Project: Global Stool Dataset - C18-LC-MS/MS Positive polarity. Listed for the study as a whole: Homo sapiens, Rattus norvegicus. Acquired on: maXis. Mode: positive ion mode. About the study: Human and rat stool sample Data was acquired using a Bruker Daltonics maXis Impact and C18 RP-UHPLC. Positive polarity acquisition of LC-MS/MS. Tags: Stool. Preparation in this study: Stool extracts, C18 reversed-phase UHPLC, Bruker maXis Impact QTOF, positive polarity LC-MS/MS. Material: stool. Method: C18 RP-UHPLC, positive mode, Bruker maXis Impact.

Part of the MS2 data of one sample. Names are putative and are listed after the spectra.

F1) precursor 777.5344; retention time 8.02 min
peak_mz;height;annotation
109.1023;3;
135.1173;3;
145.1016;3;
146.1049;3;
147.1146;4;
159.1192;3;
215.1871;3;
219.1389;3;
245.1565;3;
261.1855;4;
307.2405;3;
309.2585;20;C23H33+
310.2670;7;
319.2407;4;C24H31+
325.2533;36;C23H33O+
326.2557;7;
327.2682;4;
335.2384;6;C24H31O+
337.2523;14;C24H33O+
353.2499;18;C24H33O2+
354.2537;6;
355.2645;39;C24H35O2+
356.2662;11;
371.2603;100;C24H35O3+
372.2639;27;
373.2755;52;C24H37O3+
374.2753;8;
385.1969;13;C30H25+
386.2036;6;
387.2107;3;
389.2691;13;C24H37O4+
390.2706;5;
391.2461;23;
391.2821;25;
392.2868;6;
413.2696;3;
F2) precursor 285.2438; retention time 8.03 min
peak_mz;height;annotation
56.0524;12;
91.0555;70;C7H7+
92.0694;10;
93.0717;52;
95.0862;100;C7H11+
95.1108;10;
97.0646;21;C6H9O+
97.1030;10;
105.0381;13;
105.0699;82;C8H9+
106.0718;19;
107.0855;65;C8H11+
109.1014;53;C8H13+
115.0569;15;
117.0699;26;C9H9+
119.0872;30;
120.0900;16;
121.1016;40;C9H13+
122.1059;10;
129.0687;11;
131.0810;13;
133.1012;28;C10H13+
135.1169;40;C10H15+
136.1198;15;
143.0481;15;
147.1185;22;
149.1342;22;
151.9274;11;
163.1527;10;
164.1572;10;
171.1184;10;
175.1462;10;
183.0732;11;
201.0541;28;
226.1282;10;
230.1422;10;
F3) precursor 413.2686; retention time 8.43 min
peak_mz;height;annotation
95.0854;2;C7H11+
105.0717;2;
107.0867;2;C8H11+
119.0856;7;C9H11+
120.0875;2;
131.0871;2;
133.1014;5;C10H13+
135.1162;2;C10H15+
147.1187;8;
149.1338;2;C11H17+
159.1158;7;
161.1340;3;C12H17+
173.1345;3;
185.1316;2;
187.1501;3;
195.1411;3;
199.1467;3;
201.1673;4;
211.1495;4;C16H19+
213.1637;5;C16H21+
215.1796;5;C16H23+
221.1520;2;C12H22NaO2+
222.1516;2;
247.1694;3;C16H23O2+
253.1945;3;
261.1861;3;C17H25O2+
286.2237;3;
319.2403;2;
337.2494;4;C22H34NaO+
355.2629;10;
356.2705;2;
357.2796;6;
358.2847;4;
397.3076;4;
411.2286;5;
413.2688;100;C24H38NaO4+ precursor
F4) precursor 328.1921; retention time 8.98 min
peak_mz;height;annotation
95.0508;7;
96.0436;7;C5H6NO+
103.0543;35;C8H7+
121.1048;7;
123.0854;9;
131.0498;100;C9H7O+
132.0530;10;
135.0463;10;
149.0580;7;
161.0619;21;
161.1337;7;C12H17+
162.0646;8;
164.0655;8;
165.0907;10;C10H13O2+
169.0575;7;
171.1151;10;
173.0616;7;
180.0813;7;C13H10N+
188.0780;7;
191.1051;9;
197.0927;13;
197.1362;7;
203.1087;12;
212.1500;7;
213.1094;7;
215.1085;28;C14H15O2+
217.1209;9;
225.1236;16;
229.1236;8;C15H17O2+
231.1106;7;
243.1358;15;
267.1247;7;
267.1772;18;
276.1617;7;C16H22NO3+
285.1841;21;C19H25O2+
295.2273;8;
F5) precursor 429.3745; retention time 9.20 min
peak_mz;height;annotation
93.0728;4;
95.0906;4;
105.0679;7;
107.0829;4;
119.0848;3;
121.1003;6;
122.1052;3;
133.1001;4;
135.0783;5;
135.1206;4;
139.0741;4;
145.0606;6;
147.0787;3;
149.0963;100;C10H13O+
149.1340;5;
150.0975;18;
159.1186;4;
163.1154;4;
165.0923;7;C10H13O2+
171.1194;4;
174.1023;6;
175.1105;10;
189.0896;4;
189.1274;57;C13H17O+
190.1306;7;
201.1314;4;
203.1430;7;C14H19O+
204.1450;3;
213.1657;4;C16H21+
261.1819;4;
269.1854;5;
271.2092;3;
285.1723;3;
288.2486;3;
329.2011;4;
427.2830;7;
F6) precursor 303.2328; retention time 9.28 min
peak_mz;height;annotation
91.0540;39;C7H7+
93.0715;21;
95.0857;33;C7H11+
105.0705;100;C8H9+
107.0852;37;C8H11+
109.1023;36;C8H13+
117.0701;31;C9H9+
119.0863;74;C9H11+
121.1009;69;C9H13+
123.1152;33;
131.0870;29;
133.1019;96;C10H13+
135.1172;40;C10H15+
145.1024;59;C11H13+
147.1168;75;C11H15+
159.1171;36;C12H15+
160.1219;22;
161.1320;74;C12H17+
162.1369;21;
163.1494;46;C12H19+
171.1151;23;
173.1330;77;C13H17+
175.1119;37;C12H15O+
175.1468;37;
177.1292;22;
187.1494;19;C14H19+
189.1642;78;C14H21+
193.1230;21;C12H17O2+
201.1257;21;
211.1491;21;
215.1771;24;
227.1821;25;
229.1932;56;
247.1672;28;
285.2210;25;C20H29O+
303.2316;41;C20H31O2+ precursor
F7) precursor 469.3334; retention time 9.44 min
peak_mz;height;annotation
107.0855;42;C8H11+
109.1043;34;
119.0881;34;
121.1035;37;
133.1017;52;C10H13+
135.1195;41;
145.1004;65;
147.1174;25;C11H15+
149.0974;42;C10H13O+
149.1321;35;C11H17+
159.1187;30;
161.1323;49;C12H17+
163.0780;27;
163.1460;49;
173.1324;65;C13H17+
175.1498;43;C13H19+
187.1485;100;C14H19+
189.1246;31;
189.1606;43;
193.1587;27;C13H21O+
201.1655;70;C15H21+
203.1417;31;
203.1796;66;C15H23+
204.1440;25;
205.1586;47;C14H21O+
215.1818;40;
217.1584;30;C15H21O+
219.1753;30;C15H23O+
231.1361;25;
233.1526;28;
233.1918;24;C16H25O+
239.1860;25;
395.3266;25;
407.3301;37;C29H43O+
409.3513;37;
423.3222;36;
F8) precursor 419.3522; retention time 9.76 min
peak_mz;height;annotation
107.0852;47;C8H11+
109.1025;51;C8H13+
119.0832;49;
121.1007;48;C9H13+
123.1172;35;C9H15+
131.0830;50;
135.1160;38;
137.0599;55;C8H9O2+
145.1003;60;
147.1170;100;C11H15+
149.1304;33;
159.1166;83;C12H15+
161.1338;72;C12H17+
163.1477;40;C12H19+
165.0917;35;C10H13O2+
165.1207;32;
173.1340;43;C13H17+
175.1483;53;C13H19+
185.1290;30;
187.1461;64;
189.1634;30;C14H21+
199.1508;46;
201.1633;47;C15H21+
213.1660;33;
217.1926;33;
241.1951;37;
253.1947;34;
255.2064;60;
275.2351;39;
281.2298;65;
323.2716;40;
341.2867;43;C24H37O+
359.2955;29;C24H39O2+
365.3218;70;C27H41+
383.3293;88;C27H43O+
401.3422;37;C27H45O2+
F9) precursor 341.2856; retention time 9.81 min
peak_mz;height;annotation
105.0349;19;
105.0697;26;C8H9+
107.0866;21;C8H11+
109.1052;27;
119.0864;17;C9H11+
121.0992;19;
123.1177;19;C9H15+
131.0836;29;
133.1022;36;C10H13+
135.0435;45;
135.1182;40;C10H15+
143.0860;34;C11H11+
145.1002;29;
147.1162;51;C11H15+
157.1029;14;
159.1167;38;C12H15+
161.1329;24;C12H17+
163.1492;24;C12H19+
171.1161;20;C13H15+
173.1330;18;C13H17+
175.1474;18;C13H19+
185.1318;16;C14H17+
187.1492;44;C14H19+
199.1495;18;C15H19+
200.1508;14;
201.1643;36;C15H21+
213.1655;53;C16H21+
214.1671;20;
215.1776;31;
227.1801;32;C17H23+
241.1948;15;C18H25+
245.1815;15;
256.2152;15;
323.2751;100;C24H35+
324.2739;28;
341.2841;28;C24H37O+ precursor
F10) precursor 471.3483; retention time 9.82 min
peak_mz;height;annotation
107.0859;7;C8H11+
109.1010;6;C8H13+
119.0843;5;
133.1010;7;C10H13+
135.1166;10;C10H15+
137.1320;6;
147.1182;5;C11H15+
149.0953;11;
149.1322;6;C11H17+
161.1319;5;C12H17+
173.1331;4;C13H17+
175.1482;13;C13H19+
177.1639;6;C13H21+
189.1638;22;C14H21+
190.1684;7;
191.1795;5;C14H23+
199.1507;6;
217.1577;8;
229.1569;5;
229.1935;5;
235.1704;22;C15H23O2+
263.1621;6;
271.2103;6;
291.1974;4;
299.1925;4;
317.2116;16;C20H29O3+
318.2162;7;
331.2209;5;
407.3336;7;C29H43O+
408.3245;5;
426.3413;5;
427.3579;6;
435.3266;6;C30H43O2+
453.3411;7;
455.3515;5;
471.3498;100;C30H47O4+ precursor
F11) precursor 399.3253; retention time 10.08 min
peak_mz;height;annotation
95.0864;23;C7H11+
105.0700;23;C8H9+
107.0860;48;C8H11+
109.1019;42;C8H13+
119.0854;22;C9H11+
121.1003;45;
133.1019;43;C10H13+
135.1162;100;C10H15+
145.1003;16;
147.1173;36;C11H15+
149.0954;16;C10H13O+
149.1321;92;C11H17+
150.1354;22;
159.1151;22;
161.1334;42;C12H17+
163.1476;77;C12H19+
167.1060;16;C10H15O2+
175.1476;19;C13H19+
177.1279;30;C12H17O+
177.1652;24;C13H21+
181.1205;19;
187.1469;22;
189.1645;42;C14H21+
195.1357;27;
199.1483;20;C15H19+
201.1651;29;C15H21+
203.1792;26;C15H23+
213.1629;20;C16H21+
215.1798;18;C16H23+
245.2261;16;C18H29+
249.1872;37;C16H25O2+
263.1971;18;
323.2729;57;C24H35+
341.2840;22;C24H37O+
359.2953;64;C24H39O2+
360.3020;25;C24H40O2+•
F12) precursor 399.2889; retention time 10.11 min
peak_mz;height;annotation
93.0698;21;
95.0869;20;
107.0858;39;C8H11+
109.1028;22;
119.0870;23;
121.1017;38;C9H13+
123.1141;17;
131.0869;18;
133.1008;25;C10H13+
135.1155;81;
136.1183;19;
147.1169;32;C11H15+
149.1333;100;C11H17+
151.1110;29;C10H15O+
159.1171;39;C12H15+
161.1328;43;C12H17+
163.1487;58;C12H19+
171.1175;17;
173.1333;19;C13H17+
175.1483;17;C13H19+
177.1276;27;C12H17O+
177.1628;18;
187.1488;33;C14H19+
189.1629;32;
195.1392;31;C12H19O2+
199.1449;22;
201.1642;25;C15H21+
203.1798;32;C15H23+
213.1616;34;
215.1786;25;
227.1803;20;C17H23+
249.1865;19;C16H25O2+
263.1999;22;
323.2725;57;
341.2815;21;C22H38NaO+
359.2954;67;
F13) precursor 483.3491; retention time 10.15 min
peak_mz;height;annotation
107.0862;8;C8H11+
109.1010;8;C8H13+
121.1029;9;
122.1048;8;
131.0812;9;
133.1006;17;C10H13+
135.1163;17;C10H15+
145.1008;10;C11H13+
147.1182;11;C11H15+
149.1336;25;C11H17+
159.1164;9;C12H15+
161.1307;17;
163.1488;14;C12H19+
171.1174;8;C13H15+
173.1331;63;C13H17+
174.1346;24;
175.1476;14;C13H19+
177.1590;8;
185.1315;10;
187.1478;100;C14H19+
188.1507;15;
189.1639;16;C14H21+
191.1795;33;C14H23+
192.1795;10;
201.1273;9;C14H17O+
203.1794;16;C15H23+
205.1945;9;C15H25+
206.2003;8;
215.1806;18;C16H23+
219.1377;9;C14H19O2+
231.1425;9;
233.1535;43;C15H21O2+
247.1693;55;C16H23O2+
248.1747;11;
481.3630;16;
483.3436;18;C31H47O4+ precursor
F14) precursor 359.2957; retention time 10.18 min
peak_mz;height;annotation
93.0700;17;C7H9+
95.0861;28;C7H11+
105.0708;20;C8H9+
107.0861;70;C8H11+
109.1014;49;C8H13+
121.1011;41;C9H13+
123.1167;13;C9H15+
131.0854;20;C10H11+
133.1019;48;C10H13+
135.0812;15;C9H11O+
135.1174;89;C10H15+
136.1232;16;
147.1167;23;C11H15+
149.1325;100;C11H17+
151.1116;16;C10H15O+
159.1167;18;C12H15+
161.1316;39;
163.1112;14;C11H15O+
163.1479;69;C12H19+
173.1325;17;C13H17+
175.1483;24;C13H19+
177.1265;17;
177.1638;26;C13H21+
181.1212;26;
187.1483;12;C14H19+
189.1631;20;C14H21+
195.1378;25;C12H19O2+
203.1768;15;
209.1491;16;
215.1783;12;
217.1966;14;C16H25+
227.1771;15;
231.1728;14;
277.2170;17;C18H29O2+
323.2747;23;C24H35+
359.2942;43;C24H39O2+ precursor
F15) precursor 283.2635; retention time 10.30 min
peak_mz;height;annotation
91.0544;24;C7H7+
92.0595;9;
93.0699;35;C7H9+
95.0868;24;C7H11+
96.0891;10;
97.0653;38;C6H9O+
97.1016;19;C7H13+
105.0703;14;C8H9+
107.0862;62;C8H11+
109.1022;33;C8H13+
111.0796;23;
111.1185;11;
121.1010;56;C9H13+
122.1066;14;
123.1182;18;C9H15+
125.0954;20;C8H13O+
125.1382;7;
135.1168;100;C10H15+
136.1182;21;
139.1119;36;C9H15O+
141.1265;7;
149.1318;76;C11H17+
150.1363;8;
151.1478;14;C11H19+
153.1274;35;C10H17O+
163.1478;67;
164.1513;14;
165.1631;10;C12H21+
167.1422;19;
177.1635;21;
178.1698;9;
181.1600;10;C12H21O+
191.1792;18;
195.1713;11;
247.2411;29;C18H31+
265.2512;10;
F16) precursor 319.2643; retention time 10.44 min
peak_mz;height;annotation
91.0552;9;C7H7+
93.0694;7;C7H9+
95.0501;33;C6H7O+
95.0869;9;
105.0697;12;C8H9+
107.0861;8;C8H11+
109.1027;6;
113.0606;100;C6H9O2+
114.0626;8;
115.0530;5;
117.0708;5;C9H9+
119.0857;6;C9H11+
121.1018;6;C9H13+
127.0754;3;
128.0630;4;
129.0695;9;C10H9+
131.0859;10;C10H11+
133.1015;9;C10H13+
135.1167;8;C10H15+
139.0745;8;
143.0839;4;
145.1019;11;C11H13+
147.1169;7;C11H15+
149.0959;4;
149.1324;9;C11H17+
153.0920;7;C9H13O2+
159.1160;9;
161.1313;5;
163.1141;3;
165.0901;9;
171.1157;5;
173.1325;4;C13H17+
175.1482;3;
201.1631;3;
243.2094;3;
245.2275;4;C18H29+
F17) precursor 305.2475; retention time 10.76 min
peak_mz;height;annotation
95.0831;14;
105.0674;41;
107.0866;19;C8H11+
109.0999;12;
121.1013;23;C9H13+
131.0855;28;C10H11+
133.1021;24;C10H13+
135.1187;14;
138.0865;12;
143.0852;39;C11H11+
145.1010;39;C11H13+
147.1195;17;
149.1364;22;
150.1415;12;
157.1006;17;C12H13+
159.1168;63;C12H15+
161.1326;41;C12H17+
171.1152;28;
173.1321;57;C13H17+
174.9040;13;
179.1446;17;C12H19O+
185.1308;16;
187.1440;17;
201.1648;100;C15H21+
202.1629;20;
203.1398;14;
213.1655;19;
214.1695;23;
217.1499;16;
218.8697;12;
227.1751;12;
231.1834;15;
269.2274;20;C20H29+
287.2361;22;C20H31O+
288.2464;17;C20H32O+•
305.2447;22;C20H33O2+ precursor
F18) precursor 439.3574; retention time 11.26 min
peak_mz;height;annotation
95.0860;20;C7H11+
107.0861;22;C8H11+
109.1023;25;C8H13+
119.0856;29;C9H11+
121.1004;20;
123.1160;25;
133.1027;17;
135.1146;29;
140.0662;18;
145.1019;20;C11H13+
147.1144;40;
149.1328;43;C11H17+
153.0919;18;C9H13O2+
161.1290;23;
163.0749;14;C10H11O2+
163.1478;34;C12H19+
175.1489;28;C13H19+
177.1638;27;C13H21+
179.1062;12;C11H15O2+
189.1621;76;
191.1795;61;C14H23+
192.1840;25;
201.1657;29;
202.1644;14;
203.1799;100;C15H23+
204.1850;13;
205.1942;34;
215.1810;19;C16H23+
217.1992;18;
219.2166;12;
235.1701;20;C15H23O2+
241.1963;14;C18H25+
243.2090;15;
247.1674;12;
283.2412;19;C21H31+
393.3518;14;C29H45+
F19) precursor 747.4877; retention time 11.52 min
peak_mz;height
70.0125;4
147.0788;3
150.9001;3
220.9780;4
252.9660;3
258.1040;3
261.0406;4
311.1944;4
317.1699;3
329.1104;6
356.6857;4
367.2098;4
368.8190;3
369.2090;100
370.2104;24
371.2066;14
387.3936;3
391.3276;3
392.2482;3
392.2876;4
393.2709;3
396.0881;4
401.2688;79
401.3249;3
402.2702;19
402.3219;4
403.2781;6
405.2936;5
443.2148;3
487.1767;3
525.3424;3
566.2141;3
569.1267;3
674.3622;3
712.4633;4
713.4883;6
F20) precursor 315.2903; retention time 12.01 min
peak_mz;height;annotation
91.0541;12;C7H7+
93.0718;24;
95.0857;12;C7H11+
97.0654;10;C6H9O+
97.1018;27;C7H13+
101.0951;9;
107.0866;35;C8H11+
109.1024;27;C8H13+
111.0802;24;C7H11O+
111.1155;30;
121.1015;41;C9H13+
123.1192;16;
135.1173;72;C10H15+
136.1211;10;
137.1294;12;
139.1099;15;
149.1333;45;C11H17+
151.1454;12;
153.1306;12;
153.1547;12;
163.1489;38;C12H19+
165.1680;14;
167.1401;12;
177.1655;26;
178.1649;10;
181.1592;11;
191.1804;14;
195.1730;16;
205.1974;11;
209.0948;9;
223.2058;14;
247.2424;100;C18H31+
248.2467;21;
256.0740;11;
265.2551;21;
266.2550;11;

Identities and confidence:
F1 (777.5344): Ion formula C48H73O8+; adduct and structure open. Class: Steroids and steroid derivatives.
F2 (285.2438): Ion formula C17H33O3+; adduct and structure open. Confidence 0.93.
Ranked candidates for C17H32O3 [M+H]+: Heptadeca-5,16-diene-1,2,4-triol, C=CCCCCCCCCCC=CC(O)CC(O)CO 0.19; other 0.81
F3 (413.2686): Ion formula C24H38NaO4+; adduct and structure open. Class: Steroids and steroid derivatives. Confidence 0.96.
F4 (328.1921): Ion formula C20H26NO3+; adduct and structure open.
F5 (429.3745): Ion formula C29H49O2+; adduct and structure open.
F6 (303.2328): Ion formula C20H31O2+; adduct and structure open. Confidence 0.99.
F7 (469.3334): Ion formula C30H45O4+; adduct and structure open. Confidence 0.99.
F8 (419.3522): Ion formula C27H47O3+; adduct and structure open. Class: Steroids and steroid derivatives. Confidence 1.00.
F9 (341.2856): Ion formula C24H37O+; adduct and structure open. Class: Steroids and steroid derivatives. Confidence 0.98.
F10 (471.3483): C30H46O4, [M+H]+: enoxolone or an isomer (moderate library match). CC1(C(=O)O)CCC2(C)CCC3(C)C(=CC(=O)C4C5(C)CCC(O)C(C)(C)C5CCC43C)C2C1 The spectrum does not separate it from CC1(C(=O)O)CCC2(C)CCC3(C)C(=C2C1)CC(=O)C1C2(C)CCC(O)C(C)(C)C2CCC13C.
F11 (399.3253): Ion formula C27H43O2+; adduct and structure open. Class: Steroids and steroid derivatives. Confidence 1.00.
F12 (399.2889): Lithocholic acid, C24H40O3, [M+Na]+, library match (level 2). SMILES CC(CCC(=O)O)C1CCC2C3CCC4CC(O)CCC4(C)C3CCC12C. Class: Lipids and lipid-like molecules > Steroids and steroid derivatives.
F13 (483.3491): Ion formula C31H47O4+; adduct and structure open. Class: Prenol lipids. Confidence 1.00.
F14 (359.2957): Ion formula C24H39O2+; adduct and structure open. Class: Steroids and steroid derivatives.
F15 (283.2635): C18H35O2+; most likely C18H34O2 as [M+H]+. No structure assigned. Confidence 0.91.
F16 (319.2643): Ion formula C21H35O2+; adduct and structure open. Confidence 0.98.
F17 (305.2475): Ion formula C20H33O2+; adduct and structure open. Confidence 0.98.
F18 (439.3574): Ion formula C30H47O2+; adduct and structure open. Class: Prenol lipids.
F19 (747.4877): No confident match or formula.
F20 (315.2903): C19H39O3+; most likely C19H38O3 as [M+H]+. No structure assigned. Class: Fatty Acyls.
